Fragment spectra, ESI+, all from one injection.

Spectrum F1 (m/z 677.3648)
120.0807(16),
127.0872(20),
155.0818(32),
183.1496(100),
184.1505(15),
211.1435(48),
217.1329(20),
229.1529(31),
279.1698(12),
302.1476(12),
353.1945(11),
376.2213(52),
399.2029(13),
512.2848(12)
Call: C36H49N6O7+; most likely C36H48N6O7 as [M+H]+. No structure assigned. Class: Polypeptides. Observed at 321 s.
Peak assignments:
120.0807 C8H10N+
127.0872 C6H11N2O+
155.0818 C7H11N2O2+
183.1496 C10H19N2O+
229.1529 C11H21N2O3+

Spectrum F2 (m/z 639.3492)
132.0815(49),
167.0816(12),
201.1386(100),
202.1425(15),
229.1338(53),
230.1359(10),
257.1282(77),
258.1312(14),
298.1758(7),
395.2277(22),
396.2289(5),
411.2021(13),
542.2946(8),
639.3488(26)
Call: C33H47N6O7+; most likely C33H46N6O7 as [M+H]+. No structure assigned. Observed at 292 s.
Peak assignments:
132.0815 C9H10N+
167.0816 C8H11N2O2+
201.1386 C13H17N2+
229.1338 C14H17N2O+
542.2946 C28H40N5O6+ (C5H7NO lost)
639.3488 C33H47N6O7+ precursor

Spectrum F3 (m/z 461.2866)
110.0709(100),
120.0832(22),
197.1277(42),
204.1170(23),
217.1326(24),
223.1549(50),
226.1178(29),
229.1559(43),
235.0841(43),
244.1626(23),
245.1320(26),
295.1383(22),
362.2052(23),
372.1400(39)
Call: Unknown. Observed at 288 s.

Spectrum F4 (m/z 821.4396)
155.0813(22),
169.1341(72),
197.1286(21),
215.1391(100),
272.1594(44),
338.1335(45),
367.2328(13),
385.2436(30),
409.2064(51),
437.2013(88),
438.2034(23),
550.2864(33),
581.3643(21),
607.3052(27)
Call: C38H61N8O12+; most likely C38H60N8O12 as [M+H]+. No structure assigned. Class: Polypeptides. Observed at 289 s.
Peak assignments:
155.0813 C7H11N2O2+
169.1341 C9H17N2O+
Ranked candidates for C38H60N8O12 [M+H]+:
CC(C)CC(NC(=O)C(NC(=O)C1CCCN1C(=O)C(CCC(=O)O)NC(=O)C1CCC(=O)N1)C(C)C)C(=O)NCC(=O)N1CCCC1C(=O)NC(C(=O)O)C(C)C (in silico) 0.20
none of these 0.80

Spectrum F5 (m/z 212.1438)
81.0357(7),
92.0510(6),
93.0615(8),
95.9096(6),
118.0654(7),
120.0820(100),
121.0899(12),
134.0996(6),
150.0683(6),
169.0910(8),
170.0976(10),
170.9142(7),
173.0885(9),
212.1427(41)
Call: C15H18N+; most likely C15H17N as [M+H]+. No structure assigned. Observed at 471 s.
Peak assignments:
92.0510 C6H6N+
118.0654 C8H8N+ (C7H10 lost)
120.0820 C8H10N+ (C7H8 lost)
170.0976 C12H12N+ (C3H6 lost)
212.1427 C15H18N+ precursor
Ranked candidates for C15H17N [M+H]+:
N-phenyl-4-propan-2-ylaniline, CC(C)c1ccc(Nc2ccccc2)cc1 0.21
none of these 0.79

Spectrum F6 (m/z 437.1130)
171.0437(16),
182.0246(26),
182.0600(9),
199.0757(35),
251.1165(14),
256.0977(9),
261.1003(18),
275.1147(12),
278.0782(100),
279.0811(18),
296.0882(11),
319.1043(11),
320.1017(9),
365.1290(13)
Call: Composition C21H22N2NaO5S+; not identified further. Observed at 377 s.
Peak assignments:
275.1147 C16H16N2NaO+
278.0782 C15H13NNaO3+
296.0882 C15H15NNaO4+

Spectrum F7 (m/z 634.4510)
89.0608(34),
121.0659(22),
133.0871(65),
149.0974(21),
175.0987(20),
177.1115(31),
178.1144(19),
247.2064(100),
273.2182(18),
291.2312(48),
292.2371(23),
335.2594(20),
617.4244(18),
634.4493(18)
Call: [M+NH4]+ of C33H60O10: Nonoxynol-9, CCCCCCCCCc1ccc(OCCOCCOCCOCCOCCOCCOCCOCCOCCO)cc1, or an isomer much like it. Class: Phenol ethers. Observed at 474 s.
Peak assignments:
89.0608 C4H9O2+
121.0659 C8H9O+
133.0871 C6H13O3+
149.0974 C10H13O+
175.0987 C8H15O4+
177.1115 C8H17O4+
247.2064 C17H27O+
291.2312 C19H31O2+
335.2594 C21H35O3+
617.4244 C33H61O10+ (NH3 lost)
634.4493 C33H64NO10+ precursor
Ranked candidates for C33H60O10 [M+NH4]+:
Nonoxynol-9, CCCCCCCCCc1ccc(OCCOCCOCCOCCOCCOCCOCCOCCOCCO)cc1 0.49
CCC(C)CCC(CC)c1ccc(OCCOCCOCCOCCOCCOCCOCCOCCOCCO)cc1 0.07
CCC(C)CC(C)(CC)c1ccc(OCCOCCOCCOCCOCCOCCOCCOCCOCCO)cc1 0.06
CCCCCCC(C)(C)c1ccc(OCCOCCOCCOCCOCCOCCOCCOCCOCCO)cc1 0.05
none of these 0.33

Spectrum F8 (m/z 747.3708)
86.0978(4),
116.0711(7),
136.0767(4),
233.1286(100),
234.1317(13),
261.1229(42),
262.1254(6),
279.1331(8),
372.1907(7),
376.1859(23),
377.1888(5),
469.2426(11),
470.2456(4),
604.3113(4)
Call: C39H51N6O9+; most likely C39H50N6O9 as [M+H]+. No structure assigned. Class: Polypeptides. Observed at 322 s.
Peak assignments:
86.0978 C5H12N+
116.0711 C5H10NO2+
233.1286 C13H17N2O2+
604.3113 C33H42N5O6+

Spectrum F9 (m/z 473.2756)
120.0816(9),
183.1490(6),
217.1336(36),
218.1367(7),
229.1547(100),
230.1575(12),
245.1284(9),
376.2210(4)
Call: C25H37N4O5+; most likely C25H36N4O5 as [M+H]+. No structure assigned. Class: Polypeptides. Observed at 280 s.
Peak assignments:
120.0816 C8H10N+
183.1490 C10H19N2O+
217.1336 C13H17N2O+
229.1547 C11H21N2O3+
245.1284 C14H17N2O2+
376.2210 C20H30N3O4+ (C5H7NO lost)
Ranked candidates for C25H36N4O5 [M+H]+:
CCC(C)C(NC(=O)C1CCCN1C(=O)C(Cc1ccccc1)NC(=O)C1CCCN1)C(=O)O (in silico) 0.19
CC(C)CC(NC(=O)C1CCCN1C(=O)C(Cc1ccccc1)NC(=O)C1CCCN1)C(=O)O (in silico) 0.03
none of these 0.78

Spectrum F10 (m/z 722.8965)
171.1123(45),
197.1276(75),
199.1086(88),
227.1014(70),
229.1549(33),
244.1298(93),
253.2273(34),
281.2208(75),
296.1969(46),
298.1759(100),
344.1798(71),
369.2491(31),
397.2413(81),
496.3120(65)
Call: No confident match or formula. Observed at 327 s.

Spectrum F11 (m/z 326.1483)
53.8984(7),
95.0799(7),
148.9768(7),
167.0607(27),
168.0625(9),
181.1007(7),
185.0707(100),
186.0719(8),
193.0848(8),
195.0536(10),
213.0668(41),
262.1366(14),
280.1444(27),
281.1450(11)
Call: C18H20N3O3+; most likely C18H19N3O3 as [M+H]+. No structure assigned. Observed at 426 s.
Peak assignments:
167.0607 C11H7N2+
181.1007 C14H13+
185.0707 C11H9N2O+
213.0668 C12H9N2O2+
262.1366 C17H16N3+ (CH2O2 + H2O lost)
280.1444 C17H18N3O+ (CH2O2 lost)
Ranked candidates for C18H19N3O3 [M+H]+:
CC(C)CC(NC(=O)c1cc2c(cn1)[nH]c1ccccc12)C(=O)O 0.51
CCC(C)C(NC(=O)c1cc2c(cn1)[nH]c1ccccc12)C(=O)O 0.07
none of these 0.42

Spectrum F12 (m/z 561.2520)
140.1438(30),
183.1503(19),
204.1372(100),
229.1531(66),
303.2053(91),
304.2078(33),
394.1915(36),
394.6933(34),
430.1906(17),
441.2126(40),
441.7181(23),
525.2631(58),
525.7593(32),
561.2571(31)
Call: Best formula C33H34F2N2O4 as [M+H]+; not identified further. Observed at 351 s.
Peak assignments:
140.1438 C9H18N+
183.1503 C10H19N2O+
204.1372 C13H18NO+
303.2053 C18H27N2O2+
561.2571 C33H35F2N2O4+ precursor

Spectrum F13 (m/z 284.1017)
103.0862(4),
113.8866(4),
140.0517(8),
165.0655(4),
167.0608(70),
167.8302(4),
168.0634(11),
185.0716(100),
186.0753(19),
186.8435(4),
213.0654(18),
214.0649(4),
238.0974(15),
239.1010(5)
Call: C15H14N3O3+; most likely C15H13N3O3 as [M+H]+. No structure assigned. Class: Indoles and derivatives. Observed at 357 s.
Peak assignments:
140.0517 C10H6N+
167.0608 C11H7N2+
185.0716 C11H9N2O+ (C4H5NO2 lost)
213.0654 C12H9N2O2+ (C3H5NO lost)
238.0974 C14H12N3O+ (CH2O2 lost)
Ranked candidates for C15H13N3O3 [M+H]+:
2-(9H-pyrido[3,4-b]indole-3-carbonylamino)propanoic acid, CC(NC(=O)c1cc2c(cn1)[nH]c1ccccc12)C(=O)O 0.51
CC(NC(=O)c1nccc2c1[nH]c1ccccc12)C(=O)O (in silico) 0.08
none of these 0.41

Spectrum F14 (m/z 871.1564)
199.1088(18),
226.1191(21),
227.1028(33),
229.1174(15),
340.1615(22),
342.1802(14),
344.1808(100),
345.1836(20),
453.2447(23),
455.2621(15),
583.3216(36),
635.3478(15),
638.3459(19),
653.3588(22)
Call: No confident match or formula. Observed at 343 s.

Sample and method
MS platform: maxis
Study design: Untargeted metabolomics of two growth media, cation-adjusted Mueller-Hinton broth and RPMI, each with or without Staphylococcus aureus. The design compares culture against medium-only controls in each medium.
Preparation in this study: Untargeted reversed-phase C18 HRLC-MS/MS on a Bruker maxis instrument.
Run type: medium control
Medium: CA-MHB
Study: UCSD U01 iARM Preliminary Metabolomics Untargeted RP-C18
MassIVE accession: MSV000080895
